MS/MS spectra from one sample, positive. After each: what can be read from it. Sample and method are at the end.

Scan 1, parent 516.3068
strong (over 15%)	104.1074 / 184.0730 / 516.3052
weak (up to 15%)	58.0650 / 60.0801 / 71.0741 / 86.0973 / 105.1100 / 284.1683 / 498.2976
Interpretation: [M+H]+ of LPC 18:4, C26H46NO7P (rule-based lipid annotation). Double-bond position and branching are not determined.

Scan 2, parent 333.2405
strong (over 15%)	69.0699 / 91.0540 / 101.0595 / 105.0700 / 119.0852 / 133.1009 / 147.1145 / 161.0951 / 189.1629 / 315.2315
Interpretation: The ion is C21H33O3+.

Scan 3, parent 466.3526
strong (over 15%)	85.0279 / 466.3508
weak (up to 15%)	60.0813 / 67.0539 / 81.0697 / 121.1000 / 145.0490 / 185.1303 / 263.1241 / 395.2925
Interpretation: Fragment formulas: 395.2925 C27H39O2+, 85.0279 C4H5O2+. Level 3: CAR 20:3;O | C27H47NO5 | [M+H]+. Only the carbons, unsaturation and extra oxygens of the chain are known.

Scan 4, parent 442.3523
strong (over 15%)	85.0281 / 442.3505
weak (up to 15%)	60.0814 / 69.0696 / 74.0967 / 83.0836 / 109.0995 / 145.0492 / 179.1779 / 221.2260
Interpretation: Level 3: CAR 18:1;O | C25H47NO5 | [M+H]+.

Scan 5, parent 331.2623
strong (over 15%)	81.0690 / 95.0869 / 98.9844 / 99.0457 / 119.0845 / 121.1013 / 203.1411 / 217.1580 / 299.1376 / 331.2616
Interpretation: The ion is C22H35O2+.

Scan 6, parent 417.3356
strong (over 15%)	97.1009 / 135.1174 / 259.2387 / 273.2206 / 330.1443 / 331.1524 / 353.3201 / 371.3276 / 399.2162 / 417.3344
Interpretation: Assigned ions: 353.3201 C26H41+, 273.2206 C19H29O+, 135.1174 C10H15+, 97.1009 C7H13+. The ion is C27H45O3+.
Candidates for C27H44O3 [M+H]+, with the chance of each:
0.09 Tigogenin, CC1CCC2(OC1)OC1CC3C4CCC5CC(O)CCC5(C)C4CCC3(C)C1C2C
0.08 CC1CCC2(OC1)OC1CC3C4CCC5CCC(O)CC5(C)C4CCC3(C)C1C2C
0.07 CC1=C(CCC(C)CO)OC2CC3C4CCC5CC(O)CCC5(C)C4CCC3(C)C12
0.76 not listed

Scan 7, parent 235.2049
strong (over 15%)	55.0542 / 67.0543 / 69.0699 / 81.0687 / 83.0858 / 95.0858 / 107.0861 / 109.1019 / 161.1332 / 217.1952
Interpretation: The ion is C16H27O+.

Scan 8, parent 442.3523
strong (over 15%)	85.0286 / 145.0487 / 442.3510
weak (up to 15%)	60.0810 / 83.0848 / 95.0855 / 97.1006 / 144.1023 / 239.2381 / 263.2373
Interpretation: Assigned ions: 145.0487 C6H9O4+, 97.1006 C7H13+, 85.0286 C4H5O2+, 60.0810 C3H10N+. acylcarnitine; CAR 18:1;O; C25H47NO5; [M+H]+. The places of the oxygens and of any double bond are not determined.

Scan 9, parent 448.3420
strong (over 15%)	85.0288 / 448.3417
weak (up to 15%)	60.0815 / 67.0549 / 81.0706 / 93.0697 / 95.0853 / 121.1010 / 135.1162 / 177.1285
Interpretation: Peaks explained: 85.0288 C4H5O2+, 81.0706 C6H9+, 60.0815 C3H10N+. acylcarnitine; CAR 20:4; C27H45NO4; [M+H]+. The chain is known only by its carbons and double bonds.

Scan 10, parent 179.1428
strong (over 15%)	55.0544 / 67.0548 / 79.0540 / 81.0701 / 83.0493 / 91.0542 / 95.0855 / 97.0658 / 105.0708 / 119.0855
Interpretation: Peaks explained: 119.0855 C9H11+, 95.0855 C7H11+, 81.0701 C6H9+, 79.0540 C6H7+, 67.0548 C5H7+, 55.0544 C4H7+. The ion is C12H19O+.

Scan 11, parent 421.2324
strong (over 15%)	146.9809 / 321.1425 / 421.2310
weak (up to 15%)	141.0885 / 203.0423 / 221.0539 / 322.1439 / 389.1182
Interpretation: C18H39NaO7P+; most likely C18H39O7P as [M+Na]+. No structure assigned. Likely class: Organic phosphoric acids and derivatives.
Candidates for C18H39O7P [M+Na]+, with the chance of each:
0.17 Tri(butoxyethyl)phosphate, CCCCOCCOP(=O)(OCCOCCCC)OCCOCCCC
0.83 not listed

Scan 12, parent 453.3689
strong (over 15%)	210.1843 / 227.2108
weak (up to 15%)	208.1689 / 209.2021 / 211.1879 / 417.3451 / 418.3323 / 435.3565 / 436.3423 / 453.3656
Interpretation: Main product ions: 417.3451 C26H45N2O2+, 227.2108 C13H27N2O+, 210.1843 C13H24NO+. Best ion formula, uncertain: C26H49N2O4+.

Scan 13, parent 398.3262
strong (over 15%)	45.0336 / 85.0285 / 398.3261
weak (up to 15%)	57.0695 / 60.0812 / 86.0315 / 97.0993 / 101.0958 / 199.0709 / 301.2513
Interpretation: The ion is C23H44NO4+. Likely class: Fatty Acyls.

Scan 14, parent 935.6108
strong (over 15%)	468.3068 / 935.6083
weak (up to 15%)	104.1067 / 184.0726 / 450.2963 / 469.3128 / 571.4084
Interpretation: The ion is C44H93N2O14P2+.

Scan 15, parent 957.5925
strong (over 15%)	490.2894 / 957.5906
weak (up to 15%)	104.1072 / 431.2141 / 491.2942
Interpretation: Peaks explained: 490.2894 C22H46NNaO7P+, 104.1072 C5H14NO+. The ion is C44H92N2NaO14P2+.

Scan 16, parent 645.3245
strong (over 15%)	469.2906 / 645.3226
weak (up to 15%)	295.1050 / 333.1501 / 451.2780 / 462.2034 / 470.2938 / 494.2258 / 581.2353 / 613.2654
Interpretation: C33H50NaO11+; most likely C33H50O11 as [M+Na]+. No structure assigned.

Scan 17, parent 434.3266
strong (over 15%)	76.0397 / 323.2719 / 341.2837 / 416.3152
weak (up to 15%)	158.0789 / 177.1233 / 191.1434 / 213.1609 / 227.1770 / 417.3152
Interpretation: Level 3: C26H43NO4 | [M+H]+ | Glycolithocholic acid or isomer | C12CCC3(C)C(C(C)CCC(=O)NCC(=O)O)CCC3C1CCC1CC(O)CCC12C. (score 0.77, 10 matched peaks).

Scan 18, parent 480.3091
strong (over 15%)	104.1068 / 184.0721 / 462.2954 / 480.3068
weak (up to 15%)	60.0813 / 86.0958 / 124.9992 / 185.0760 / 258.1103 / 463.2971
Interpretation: Fragments: 462.2954 C23H45NO6P+, 258.1103 C8H21NO6P+, 184.0721 C5H15NO4P+, 124.9992 C2H6O4P+, 104.1068 C5H14NO+, 60.0813 C3H10N+. LPC 15:1, C23H46NO7P, [M+H]+; lysophosphatidylcholine by its class-specific fragments. Double-bond position and branching are not determined.

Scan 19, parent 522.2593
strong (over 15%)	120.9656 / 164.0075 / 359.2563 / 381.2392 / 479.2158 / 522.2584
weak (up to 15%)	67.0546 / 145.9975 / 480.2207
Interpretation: C25H42NNaO7P+; most likely C25H42NO7P as [M+Na]+. No structure assigned.

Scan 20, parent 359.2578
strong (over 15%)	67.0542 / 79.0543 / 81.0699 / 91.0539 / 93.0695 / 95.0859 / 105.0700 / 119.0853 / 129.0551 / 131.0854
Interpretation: The ion is C23H35O3+. Possibly an in-source product of scan 19.

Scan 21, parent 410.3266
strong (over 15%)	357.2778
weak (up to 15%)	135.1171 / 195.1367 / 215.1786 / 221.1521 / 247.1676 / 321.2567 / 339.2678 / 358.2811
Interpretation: ChenoDeoxyCholic acid, CC(CCC(=O)O)C1CCC2C3C(O)CC4CC(O)CCC4(C)C3CCC12C or a close isomer (C24H40O4, [M+NH4]+). Likely class: Steroids and steroid derivatives.
Candidates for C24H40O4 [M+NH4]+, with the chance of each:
0.30 Deoxycholic acid, CC(CCC(=O)O)C1CCC2C3CCC4CC(O)CCC4(C)C3CC(O)C12C
0.11 ChenoDeoxyCholic acid, CC(CCC(=O)O)C1CCC2C3C(O)CC4CC(O)CCC4(C)C3CCC12C
0.09 Hyodeoxycholic acid, CC(CCC(=O)O)C1CCC2C3CC(O)C4CC(O)CCC4(C)C3CCC12C
0.05 11beta,12beta-Dihydroxy-5beta-cholan-24-oic Acid, CC(CCC(=O)O)C1CCC2C3CCC4CCCCC4(C)C3C(O)C(O)C12C
0.05 CC(CCC(=O)O)C1CCC2C3CCC4CC(O)CCC4(C)C3C(O)CC12C
0.40 not listed

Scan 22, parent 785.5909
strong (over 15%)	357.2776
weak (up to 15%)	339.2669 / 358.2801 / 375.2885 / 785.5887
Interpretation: The ion is C48H81O8+.
Candidates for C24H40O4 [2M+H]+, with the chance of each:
0.30 Deoxycholic acid, CC(CCC(=O)O)C1CCC2C3CCC4CC(O)CCC4(C)C3CC(O)C12C
0.70 not listed

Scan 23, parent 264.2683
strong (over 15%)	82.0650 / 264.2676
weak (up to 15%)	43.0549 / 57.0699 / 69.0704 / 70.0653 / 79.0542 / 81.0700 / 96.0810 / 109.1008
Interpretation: The ion is C18H34N+.

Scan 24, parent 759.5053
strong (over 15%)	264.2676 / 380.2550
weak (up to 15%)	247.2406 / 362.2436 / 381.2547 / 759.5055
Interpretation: Main product ions: 380.2550 C18H39NO5P+, 362.2436 C18H37NO4P+, 264.2676 C18H34N+. The ion is C36H77N2O10P2+.

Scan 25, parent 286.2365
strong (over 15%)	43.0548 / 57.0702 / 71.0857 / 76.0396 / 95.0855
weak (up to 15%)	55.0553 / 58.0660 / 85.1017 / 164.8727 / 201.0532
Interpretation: Peaks explained: 95.0855 C7H11+, 76.0396 C2H6NO2+, 57.0702 C4H9+. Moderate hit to Gly-C14:0, C(CCCCCCCCCCC)CC(=O)NCC(=O)O; C16H31NO3 as [M+H]+. The formula is firmer than the structure. Chain isomers are possible.

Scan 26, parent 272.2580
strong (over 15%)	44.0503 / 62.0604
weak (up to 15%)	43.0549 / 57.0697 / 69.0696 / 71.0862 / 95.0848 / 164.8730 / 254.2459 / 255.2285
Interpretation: Fragments: 62.0604 C2H8NO+, 57.0697 C4H9+, 44.0503 C2H6N+. Level 3: NAE 14:0 | C16H33NO2 | [M+H]+.

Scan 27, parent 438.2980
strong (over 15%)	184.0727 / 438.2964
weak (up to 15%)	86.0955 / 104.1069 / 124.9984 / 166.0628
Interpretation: C21H45NO6P+; most likely C21H44NO6P as [M+H]+. No structure assigned.

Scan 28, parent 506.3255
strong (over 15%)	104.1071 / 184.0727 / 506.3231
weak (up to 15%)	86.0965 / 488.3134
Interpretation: Assigned ions: 488.3134 C25H47NO6P+, 184.0727 C5H15NO4P+, 104.1071 C5H14NO+. [M+H]+ of LPC 17:2, C25H48NO7P (rule-based lipid annotation).

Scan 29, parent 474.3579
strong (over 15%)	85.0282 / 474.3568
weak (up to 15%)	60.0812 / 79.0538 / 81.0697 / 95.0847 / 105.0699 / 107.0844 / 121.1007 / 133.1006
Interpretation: Main product ions: 85.0282 C4H5O2+, 60.0812 C3H10N+. The ion is C29H48NO4+.

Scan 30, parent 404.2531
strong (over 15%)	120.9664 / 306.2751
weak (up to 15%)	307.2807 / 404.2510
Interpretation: Lipid SPBP 18:0;O2 (C18H40NO5P, [M+Na]+); chains and positions are not fixed.

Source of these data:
Species: Homo sapiens
Mass spectrometer: 6545 Q-TOF LC/MS
Title: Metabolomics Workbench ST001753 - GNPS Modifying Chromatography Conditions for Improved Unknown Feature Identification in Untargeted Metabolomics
